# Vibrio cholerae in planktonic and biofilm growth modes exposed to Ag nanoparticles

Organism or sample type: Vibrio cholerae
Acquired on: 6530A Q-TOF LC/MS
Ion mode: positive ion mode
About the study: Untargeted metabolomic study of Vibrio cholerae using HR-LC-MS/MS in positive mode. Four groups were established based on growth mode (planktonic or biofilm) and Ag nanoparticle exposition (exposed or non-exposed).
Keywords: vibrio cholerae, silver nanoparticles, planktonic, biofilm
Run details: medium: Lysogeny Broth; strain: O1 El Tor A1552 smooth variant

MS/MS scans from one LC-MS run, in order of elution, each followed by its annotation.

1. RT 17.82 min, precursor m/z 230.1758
55.0539 | 35.3 [C4H7+ (C8H17NO3 lost)]; 57.0710 | 22.5 [C4H9+ (C8H15NO3 lost)]; 67.0545 | 27.1 [C5H7+ (C7H17NO3 lost)]; 69.0709 | 58.0 [C5H9+ (C7H15NO3 lost)];
79.0524 | 29.3; 81.0705 | 24.9 [C6H9+ (C6H15NO3 lost)]; 83.0860 | 30.5 [C6H11+ (C6H13NO3 lost)]; 97.1002 | 25.4 [C7H13+ (C5H11NO3 lost)];
149.1321 | 84.4 [C11H17+ (CH7NO3 lost)]; 166.1590 | 100.0 [C11H20N+ (CH2O2 + H2O lost)]; 167.1411 | 22.3; 184.1679 | 30.0 [C11H22NO+ (CH2O2 lost)];
194.1535 | 64.6 [C12H20NO+ (2 H2O lost)]; 212.1650 | 19.1 [C12H22NO2+ (H2O lost)]
Which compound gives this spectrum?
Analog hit: Dodecanedioic acid | O=C(O)CCCCCCCCCCC(=O)O | [M+H]+ | delta -0.9840 | +HN -O. (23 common, 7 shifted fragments) So [M+H]+ of C12H23NO3. Probably O replaced by NH (such as acid to amide); the site is not known. The formula is firmer than the structure.

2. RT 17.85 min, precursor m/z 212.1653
55.0548 | 91.4 [C4H7+ (C8H15NO2 lost)]; 57.0712 | 49.1; 58.0645 | 45.4 [C3H8N+ (C9H14O2 lost)]; 67.0528 | 42.3 [C5H7+ (C7H15NO2 lost)];
69.0704 | 100.0 [C5H9+ (C7H13NO2 lost)]; 81.0705 | 25.0 [C6H9+ (C6H13NO2 lost)]; 83.0841 | 44.5 [C6H11+ (C6H11NO2 lost)]; 91.0506 | 29.6;
95.0848 | 60.1 [C7H11+ (C5H11NO2 lost)]; 97.0641 | 40.8 [C6H9O+ (C6H13NO lost)]; 97.0994 | 33.3; 149.1261 | 38.1;
166.1525 | 53.1; 167.1444 | 45.5
Annotation?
Composition C12H22NO2+; not identified further.

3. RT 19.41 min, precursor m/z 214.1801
57.0281 | 10.2; 57.0711 | 11.2 [C4H9+ (C8H15NO2 lost)]; 67.0554 | 20.0 [C5H7+ (C7H17NO2 lost)]; 69.0670 | 12.4;
81.0689 | 10.9 [C6H9+ (C6H15NO2 lost)]; 93.0648 | 12.2; 95.0852 | 100.0 [C7H11+ (C5H13NO2 lost)]; 97.1000 | 14.5 [C7H13+ (C5H11NO2 lost)];
99.0832 | 12.6; 109.1015 | 13.8 [C8H13+ (C4H11NO2 lost)]; 125.0932 | 11.8; 151.1496 | 10.2;
161.1321 | 24.7 [C12H17+ (2 H2O + NH3 lost)]; 197.1544 | 15.5 [C12H21O2+ (NH3 lost)]
Best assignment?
Composition C12H24NO2+; not identified further.

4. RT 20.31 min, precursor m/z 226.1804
55.0546 | 69.6 [C4H7+ (C9H17NO2 lost)]; 57.0697 | 42.7 [C4H9+ (C9H15NO2 lost)]; 69.0695 | 57.4 [C5H9+ (C8H15NO2 lost)]; 71.0839 | 24.9 [C5H11+ (C8H13NO2 lost)];
79.0537 | 55.3 [C6H7+ (C7H17NO2 lost)]; 81.0699 | 52.1 [C6H9+ (C7H15NO2 lost)]; 83.0851 | 100.0 [C6H11+ (C7H13NO2 lost)]; 93.0688 | 33.5 [C7H9+ (C6H15NO2 lost)];
95.0861 | 38.0 [C7H11+ (C6H13NO2 lost)]; 97.1010 | 57.7 [C7H13+ (C6H11NO2 lost)]; 107.0851 | 26.4 [C8H11+ (C5H13NO2 lost)]; 163.1497 | 40.2;
180.1735 | 73.1 [C12H22N+ (CH2O2 lost)]; 208.1691 | 39.4
Best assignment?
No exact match. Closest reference: FA 13:1;O2 ([M+H-H2O]+ 227.1642), shifted by -0.9840 (+HN -O). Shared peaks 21, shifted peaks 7. Ion formula C13H24NO2+. Most simply O replaced by NH (such as acid to amide), position undetermined. The scaffold is a hypothesis.

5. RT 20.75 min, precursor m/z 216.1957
55.0513 | 13.2; 57.0696 | 10.5 [C4H9+ (C8H17NO2 lost)]; 69.0707 | 39.6 [C5H9+ (C7H17NO2 lost)]; 71.0884 | 5.2;
83.0885 | 4.3; 85.1007 | 8.6 [C6H13+ (C6H13NO2 lost)]; 97.1036 | 8.9; 170.1898 | 100.0 [C11H24N+ (CH2O2 lost)];
171.0143 | 4.0; 171.8007 | 2.6
What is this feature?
C12H26NO2+; most likely C12H25NO2 as [M+H]+. No structure assigned.
Possible structures for C12H25NO2 [M+H]+ (probability): 2-aminododecanoic acid, CCCCCCCCCCC(N)C(=O)O: 46%; CC(C)CCCCCCCC(N)C(=O)O (in silico): 8%; something else: 46%

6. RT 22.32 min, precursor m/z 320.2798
55.0558 | 11.3; 56.0474 | 11.8; 57.0727 | 6.4; 58.0659 | 3.4;
70.0648 | 4.9 [C4H8N+]; 83.0841 | 4.9 [C6H11+]; 122.0817 | 100.0 [C4H12NO3+ (C13H26O lost)]; 133.1008 | 12.0 [C10H13+ (C7H25NO4 lost)];
186.1097 | 11.8
Annotation?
Composition C17H38NO4+; not identified further.

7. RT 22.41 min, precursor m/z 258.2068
55.0540 | 48.8 [C4H7+]; 57.0701 | 25.2 [C4H9+]; 69.0712 | 57.3; 71.0853 | 26.9 [C5H11+ (C9H17NO3 lost)];
81.0677 | 30.2; 97.0957 | 28.5; 107.0832 | 45.0; 111.0984 | 29.2;
121.0975 | 37.1; 135.1129 | 44.0; 170.1840 | 30.4; 177.1624 | 46.9 [C13H21+ (CH7NO3 lost)];
194.1897 | 100.0 [C13H24N+ (CH2O2 + H2O lost)]; 222.1848 | 54.4 [C14H24NO+ (2 H2O lost)]
What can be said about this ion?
Composition C14H28NO3+; not identified further.

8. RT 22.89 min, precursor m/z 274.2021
51.0236 | 5.2 [C4H3+]; 55.0528 | 26.0 [C4H7+]; 57.0675 | 6.1; 69.0664 | 7.3;
70.0628 | 4.3; 76.0390 | 100.0 [C2H6NO2+ (C12H22O2 lost)]; 81.0734 | 7.9; 83.0808 | 7.6;
87.0200 | 5.5; 95.0857 | 2.4; 97.0645 | 5.0 [C6H9O+ (C8H19NO3 lost)]; 109.1019 | 5.4 [C8H13+ (C6H15NO4 lost)];
139.1402 | 13.7
Best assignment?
C14H28NO4+; most likely C14H27NO4 as [M+H]+. No structure assigned.

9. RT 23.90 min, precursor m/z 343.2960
57.0702 | 11.0 [C4H9+]; 71.0851 | 5.1 [C5H11+]; 93.0701 | 2.5; 95.0851 | 3.1 [C7H11+];
183.1675 | 5.7; 240.2333 | 100.0 [C15H30NO+ (C4H9NO2 lost)]; 240.8454 | 3.1
What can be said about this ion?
Putatively Lauramidopropyl betaine (C19H38N2O3, [M+H]+): CCCCCCCCCCCC(=O)NCCC[N+](C)(C)CC(=O)[O-] Branching and double-bond position are not determined by this spectrum.

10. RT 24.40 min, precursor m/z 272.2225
57.0716 | 38.7; 69.0715 | 78.3; 81.0688 | 90.2 [C6H9+ (C9H21NO3 lost)]; 95.0861 | 100.0 [C7H11+ (C8H19NO3 lost)];
107.0856 | 39.6 [C8H11+ (C7H19NO3 lost)]; 109.1014 | 55.8 [C8H13+ (C7H17NO3 lost)]; 121.1010 | 51.1 [C9H13+ (C6H17NO3 lost)]; 123.1157 | 45.2 [C9H15+ (C6H15NO3 lost)];
135.1172 | 85.4 [C10H15+ (C5H15NO3 lost)]; 152.1390 | 47.4; 177.1366 | 37.2; 208.2030 | 54.7;
236.1991 | 57.2 [C15H26NO+ (2 H2O lost)]; 254.2082 | 39.4
Identity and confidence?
Composition C15H30NO3+; not identified further.

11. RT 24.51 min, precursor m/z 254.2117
67.0538 | 19.0 [C5H7+ (C10H21NO2 lost)]; 69.0690 | 53.9 [C5H9+ (C10H19NO2 lost)]; 79.0505 | 22.9; 81.0714 | 20.8;
83.0834 | 24.1; 93.0657 | 16.2; 95.0858 | 100.0 [C7H11+ (C8H17NO2 lost)]; 109.1023 | 30.2 [C8H13+ (C7H15NO2 lost)];
110.0908 | 13.0; 121.1023 | 23.5 [C9H13+ (C6H15NO2 lost)]; 123.1137 | 16.6; 145.0957 | 30.0;
149.1318 | 14.5 [C11H17+ (C4H11NO2 lost)]; 152.1421 | 36.5 [C10H18N+ (C5H10O2 lost)]
What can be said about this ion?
Composition C15H28NO2+; not identified further.

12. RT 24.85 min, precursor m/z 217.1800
55.0524 | 48.0; 57.0694 | 20.1 [C4H9+ (C8H16O3 lost)]; 68.9387 | 3.7; 69.0708 | 100.0 [C5H9+ (C7H16O3 lost)];
71.0845 | 8.8 [C5H11+ (C7H14O3 lost)]; 73.0652 | 11.4 [C4H9O+ (C8H16O2 lost)]; 85.1008 | 15.4 [C6H13+ (C6H12O3 lost)]; 89.0576 | 37.5;
111.1168 | 50.7 [C8H15+ (C4H10O3 lost)]; 129.1292 | 9.6; 171.1725 | 3.5
What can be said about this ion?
C12H25O3+; most likely C12H24O3 as [M+H]+. No structure assigned.
Possible structures for C12H24O3 [M+H]+ (probability): CC(C)C(=O)OCC(C)(C)C(O)C(C)C: 28%; (1-hydroxy-2,2,4-trimethylpentan-3-yl) 2-methylpropanoate, CC(C)C(=O)OC(C(C)C)C(C)(C)CO: 7%; 3-hydroxy-2,4,4-trimethylpentyl 2-methylpropanoate, CC(C)C(=O)OCC(C)C(O)C(C)(C)C: 3%; CC(C)C(=O)OC(C(C)CO)C(C)(C)C: 3%; something else: 59%

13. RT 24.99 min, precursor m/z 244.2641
55.0538 | 2.4; 57.0706 | 100.0 [C4H9+ (C11H25NO lost)]; 62.0598 | 56.0 [C2H8NO+ (C13H26 lost)]; 70.9928 | 4.4;
71.0856 | 38.1 [C5H11+ (C10H23NO lost)]; 81.0666 | 3.8; 82.0599 | 3.3; 83.0784 | 4.5;
85.1008 | 19.8 [C6H13+ (C9H21NO lost)]; 97.0641 | 9.4; 163.1445 | 6.6; 173.1257 | 2.4;
188.1528 | 5.1; 244.2635 | 37.9 [precursor]
Annotation?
C15H34NO+; most likely C15H33NO as [M+H]+. No structure assigned.
Possible structures for C15H33NO [M+H]+ (probability): 2-(tridecan-2-ylamino)ethanol, CCCCCCCCCCCC(C)NCCO: 15%; something else: 85%

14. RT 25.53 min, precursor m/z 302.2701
57.0693 | 100.0 [C4H9+]; 71.0401 | 7.5; 71.0851 | 25.8 [C5H11+]; 73.0314 | 11.2;
74.0604 | 17.3 [C3H8NO+]; 83.0867 | 5.7 [C6H11+]; 85.0996 | 37.3 [C6H13+]; 88.0736 | 54.9;
102.0547 | 20.8 [C4H8NO2+]; 106.0876 | 50.2; 109.1003 | 9.7 [C8H13+ (C9H23NO3 lost)]; 120.0621 | 12.7;
241.2131 | 27.9; 242.2371 | 9.3
Best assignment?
C17H36NO3+; most likely C17H35NO3 as [M+H]+. No structure assigned.

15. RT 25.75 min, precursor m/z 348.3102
57.0643 | 7.1; 58.0661 | 9.4 [C3H8N+]; 58.0853 | 4.2; 72.0825 | 9.4;
74.0577 | 6.8; 88.0768 | 10.9 [C4H10NO+]; 104.0706 | 10.2 [C4H10NO2+]; 132.1008 | 44.0 [C6H14NO2+];
173.1290 | 14.8; 204.0925 | 4.4; 256.2626 | 100.0 [C16H34NO+ (C3H8O3 lost)]; 268.2670 | 4.2;
300.2877 | 57.1 [C18H38NO2+ (CH4O2 lost)]; 348.3084 | 98.9 [precursor]
What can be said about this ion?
Composition C19H42NO4+; not identified further.

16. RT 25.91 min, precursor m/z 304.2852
56.0492 | 8.8 [C3H6N+]; 58.0669 | 10.4; 60.0413 | 3.8; 69.0683 | 4.3 [C5H9+];
74.0605 | 31.0 [C3H8NO+]; 85.0983 | 7.9; 88.0748 | 14.3 [C4H10NO+]; 106.0851 | 3.7 [C4H12NO2+ (C13H26O lost)];
122.0800 | 17.2 [C4H12NO3+ (C13H26 lost)]; 243.2166 | 9.5; 256.2636 | 89.5 [C16H34NO+ (CH4O2 lost)]; 286.2722 | 7.2 [C17H36NO2+ (H2O lost)];
289.8307 | 3.6; 304.2845 | 100.0 [precursor]
What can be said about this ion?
Composition C17H38NO3+; not identified further. Class: Organonitrogen compounds.
Possible structures for C17H37NO3 [M+H]+ (probability): N,N-bis(2-hydroxyethyl)tridecan-1-amine oxide, CCCCCCCCCCCCC[N+]([O-])(CCO)CCO: 51%; something else: 49%

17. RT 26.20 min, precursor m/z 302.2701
57.0702 | 19.6 [C4H9+]; 70.0638 | 21.9 [C4H8N+]; 71.0844 | 8.9 [C5H11+]; 73.0302 | 23.5;
85.1076 | 3.2; 88.0741 | 58.9 [C4H10NO+]; 97.1053 | 7.7; 106.0854 | 100.0 [C4H12NO2+ (C13H24O lost)];
116.0714 | 10.0 [C5H10NO2+ (C12H26O lost)]; 157.1038 | 3.3; 240.2794 | 2.5; 241.2123 | 11.5;
267.2498 | 5.5; 284.2508 | 15.5
Identity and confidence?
C17H36NO3+; most likely C17H35NO3 as [M+H]+. No structure assigned.
Possible structures for C17H35NO3 [M+H]+ (probability): N,N-bis(2-hydroxyethyl)tridecanamide, CCCCCCCCCCCCC(=O)N(CCO)CCO: 16%; something else: 84%

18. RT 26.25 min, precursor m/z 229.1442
57.0693 | 89.5 [C4H9+ (C8H12O4 lost)]; 67.0534 | 6.3 [C5H7+ (C7H14O4 lost)]; 83.0864 | 6.9 [C6H11+ (C6H10O4 lost)]; 95.0823 | 16.8;
99.0072 | 100.0 [C4H3O3+ (C8H18O lost)]; 109.0997 | 14.8 [C8H13+ (C4H8O4 lost)]; 113.1036 | 8.0; 117.0210 | 5.0;
123.0872 | 7.0; 131.0243 | 10.0; 131.0435 | 7.9; 138.0990 | 15.9;
214.1622 | 8.0
Identity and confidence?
C12H21O4+; most likely C12H20O4 as [M+H]+. No structure assigned.
Possible structures for C12H20O4 [M+H]+ (probability): bis(2-methylpropyl) (E)-but-2-enedioate, CC(C)COC(=O)C=CC(=O)OCC(C)C: 30%; Dibutyl maleate, CCCCOC(=O)C=CC(=O)OCCCC: 29%; bis(2-methylpropyl) 2-methylidenepropanedioate, C=C(C(=O)OCC(C)C)C(=O)OCC(C)C: 5%; something else: 36%

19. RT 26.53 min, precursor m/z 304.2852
56.0476 | 15.0; 57.0690 | 17.4 [C4H9+]; 58.0639 | 7.0 [C3H8N+]; 71.0892 | 7.9;
88.0748 | 10.6 [C4H10NO+]; 118.0797 | 4.9; 122.0823 | 9.8 [C4H12NO3+ (C13H26 lost)]; 224.9567 | 5.3;
256.2623 | 73.2 [C16H34NO+ (CH4O2 lost)]; 260.2704 | 3.5; 268.2482 | 2.2; 286.2653 | 3.6;
304.2808 | 100.0 [precursor]
Identity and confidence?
Composition C17H38NO3+; not identified further. Class: Organonitrogen compounds.
Possible structures for C17H37NO3 [M+H]+ (probability): N,N-bis(2-hydroxyethyl)tridecan-1-amine oxide, CCCCCCCCCCCCC[N+]([O-])(CCO)CCO: 50%; something else: 50%

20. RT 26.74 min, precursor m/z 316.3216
57.0691 | 9.7 [C4H9+]; 62.0587 | 1.4; 70.0675 | 2.6; 71.0834 | 4.3;
85.1019 | 7.8 [C6H13+]; 88.0749 | 19.4; 102.0848 | 0.9; 104.0725 | 0.6;
106.0860 | 20.8; 255.2303 | 1.3; 272.2916 | 1.7; 298.3052 | 2.6;
316.3228 | 100.0 [precursor]
Annotation?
Composition C19H42NO2+; not identified further.

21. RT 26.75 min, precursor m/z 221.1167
55.0548 | 7.3 [C4H7+ (C9H10O3 lost)]; 57.0711 | 12.7 [C4H9+ (C9H8O3 lost)]; 59.0479 | 6.4 [C3H7O+ (C10H10O2 lost)]; 91.0533 | 15.1 [C7H7+ (C6H10O3 lost)];
105.0700 | 8.3 [C8H9+ (C5H8O3 lost)]; 133.0991 | 7.2; 137.0580 | 6.9 [C8H9O2+ (C5H8O lost)]; 151.0771 | 6.2;
161.0963 | 100.0 [C11H13O+ (C2H4O2 lost)]; 165.0512 | 12.0; 175.1099 | 12.8 [C12H15O+ (CH2O2 lost)]; 179.1061 | 30.4 [C11H15O2+ (C2H2O lost)];
193.1247 | 7.6; 221.1158 | 12.2 [precursor]
Annotation?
Composition C13H17O3+; not identified further.

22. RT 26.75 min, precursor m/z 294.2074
55.0182 | 5.5 [C3H3O+]; 57.0701 | 44.5 [C4H9+]; 133.0962 | 2.5; 149.0921 | 3.5;
161.0972 | 85.3 [C11H13O+ (C6H15NO2 lost)]; 165.0540 | 46.7 [C9H9O3+ (C8H19N lost)]; 175.0701 | 3.0; 175.1119 | 29.0 [C12H15O+ (C5H13NO2 lost)];
179.1053 | 16.7 [C11H15O2+ (C6H13NO lost)]; 193.1132 | 3.1; 203.1056 | 44.5; 219.1342 | 3.6;
221.1172 | 100.0 [C13H17O3+ (C4H11N lost)]
Annotation?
Composition C17H28NO3+; not identified further. Class: Benzene and substituted derivatives.

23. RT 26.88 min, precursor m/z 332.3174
56.0469 | 3.6; 57.0686 | 10.7 [C4H9+]; 58.0637 | 11.3 [C3H8N+]; 60.0444 | 5.7 [C2H6NO+];
69.0652 | 3.3; 71.0839 | 5.9 [C5H11+]; 74.0593 | 11.2 [C3H8NO+]; 88.0766 | 17.3 [C4H10NO+];
118.0847 | 7.6 [C5H12NO2+]; 122.0788 | 11.9; 270.2754 | 3.5; 284.2925 | 100.0 [C18H38NO+ (CH4O2 lost)];
314.2931 | 5.0; 332.3169 | 82.8 [precursor]
What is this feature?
Composition C19H42NO3+; not identified further.

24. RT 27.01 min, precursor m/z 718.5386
55.0536 | 29.1 [C4H7+]; 57.0696 | 100.0 [C4H9+]; 67.0554 | 54.7 [C5H7+]; 69.0716 | 35.8;
71.0853 | 29.5 [C5H11+]; 81.0710 | 58.3 [C6H9+]; 83.0832 | 20.1; 93.0669 | 14.2;
95.0851 | 44.6 [C7H11+]; 97.1010 | 20.0 [C7H13+]; 123.1154 | 33.4 [C9H15+]; 153.1242 | 16.4;
239.2340 | 19.4; 577.5142 | 27.6 [C37H69O4+ (C2H8NO4P lost)]
What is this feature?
Composition C39H77NO8P+; not identified further.

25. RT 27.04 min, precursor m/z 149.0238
65.0377 | 15.5 [C5H5+ (C3O3 lost)]; 78.0492 | 11.9; 106.0659 | 12.1; 121.0269 | 92.0 [C7H5O2+ (CO lost)];
149.0228 | 100.0 [precursor]
Annotation?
Composition C8H5O3+; not identified further. Possibly formed in the source.

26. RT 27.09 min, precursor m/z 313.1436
90.0567 | 2.4; 91.0550 | 100.0 [C7H7+]; 109.0989 | 6.7; 121.0274 | 6.8 [C7H5O2+ (C12H16O2 lost)];
149.0234 | 37.5 [C8H5O3+ (C11H16O lost)]; 267.2256 | 2.1; 272.2980 | 16.6
What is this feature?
[M+H]+ of C19H20O4: Benzyl butyl phthalate, CCCCOC(=O)c1ccccc1C(=O)OCc1ccccc1, or an isomer much like it.
Possible structures for C19H20O4 [M+H]+ (probability): Benzyl butyl phthalate, CCCCOC(=O)c1ccccc1C(=O)OCc1ccccc1: 92%; something else: 8%

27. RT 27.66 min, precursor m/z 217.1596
57.0668 | 7.1; 58.0736 | 24.9; 77.0369 | 11.7 [C6H5+ (C9H16O lost)]; 91.0519 | 8.9;
117.0656 | 6.5; 128.0618 | 5.0; 129.0698 | 100.0 [C10H9+ (C5H12O lost)]; 145.1118 | 5.7;
217.1625 | 12.3
Best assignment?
Composition C15H21O+; not identified further.

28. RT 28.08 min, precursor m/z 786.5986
86.0959 | 47.8 [C5H12N+]; 104.1070 | 2.0; 110.0704 | 4.0; 124.9996 | 17.5 [C2H6O4P+];
184.0733 | 100.0 [C5H15NO4P+]
Which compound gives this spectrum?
Composition C44H85NO8P+; not identified further.

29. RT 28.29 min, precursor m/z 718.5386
55.0531 | 44.5 [C4H7+]; 57.0714 | 64.8; 67.0545 | 100.0 [C5H7+]; 69.0697 | 34.7 [C5H9+];
71.0864 | 34.5 [C5H11+]; 81.0692 | 85.3 [C6H9+]; 83.0842 | 61.6 [C6H11+]; 85.0989 | 41.0;
93.0694 | 51.1 [C7H9+]; 95.0847 | 63.0 [C7H11+]; 97.1014 | 33.5 [C7H13+]; 107.0820 | 27.8;
308.2914 | 30.2 [C20H38NO+]; 577.5191 | 41.4 [C37H69O4+ (C2H8NO4P lost)]
Identity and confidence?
Composition C39H77NO8P+; not identified further.

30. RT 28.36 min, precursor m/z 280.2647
55.0176 | 10.8 [C3H3O+]; 55.0532 | 35.4 [C4H7+]; 67.0561 | 30.8; 69.0701 | 100.0 [C5H9+];
79.0557 | 17.1; 81.0690 | 67.2 [C6H9+ (C12H25NO lost)]; 83.0835 | 25.4; 95.0884 | 12.0;
97.0966 | 21.7; 98.0882 | 11.0; 109.1012 | 32.1 [C8H13+ (C10H21NO lost)]; 111.0860 | 10.1;
133.1012 | 9.0 [C10H13+ (C8H21NO lost)]; 163.1477 | 21.6 [C12H19+ (C6H15NO lost)]
Identity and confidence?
Composition C18H34NO+; not identified further.

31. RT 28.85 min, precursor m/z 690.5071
57.0708 | 91.2 [C4H9+]; 67.0531 | 33.5 [C5H7+]; 69.0700 | 22.1 [C5H9+]; 71.0841 | 38.4 [C5H11+];
81.0702 | 44.3 [C6H9+]; 83.0851 | 40.7 [C6H11+]; 85.0997 | 23.5 [C6H13+]; 93.0666 | 15.0;
95.0853 | 100.0 [C7H11+]; 107.0893 | 24.3; 121.0990 | 32.7; 137.1290 | 17.2;
237.2218 | 32.4 [C16H29O+]; 549.4977 | 27.1 [C32H70O4P+ (C5H3NO4 lost)]
What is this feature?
Composition C37H73NO8P+; not identified further.

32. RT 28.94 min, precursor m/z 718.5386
57.0692 | 51.9 [C4H9+]; 67.0529 | 68.3 [C5H7+]; 69.0672 | 48.1; 71.0860 | 100.0 [C5H11+];
81.0698 | 26.6 [C6H9+]; 83.0829 | 54.1; 95.0841 | 72.1 [C7H11+]; 97.1005 | 45.6 [C7H13+];
109.0995 | 43.1 [C8H13+]; 111.1136 | 55.5; 123.1150 | 32.4; 135.1186 | 28.1;
282.2673 | 39.5; 577.5185 | 48.5 [C37H69O4+ (C2H8NO4P lost)]
What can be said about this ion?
PE 34:1, C39H76NO8P, [M+H]+; phosphatidylethanolamine by its class-specific fragments. Only the total of carbons and double bonds is known.

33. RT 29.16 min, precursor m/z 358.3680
57.0698 | 25.7 [C4H9+]; 70.0646 | 19.8; 88.0764 | 7.7; 106.0820 | 17.8;
163.0906 | 5.5; 340.3566 | 18.3 [C22H46NO+ (H2O lost)]; 358.3695 | 100.0 [precursor]
Annotation?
Composition C22H48NO2+; not identified further.
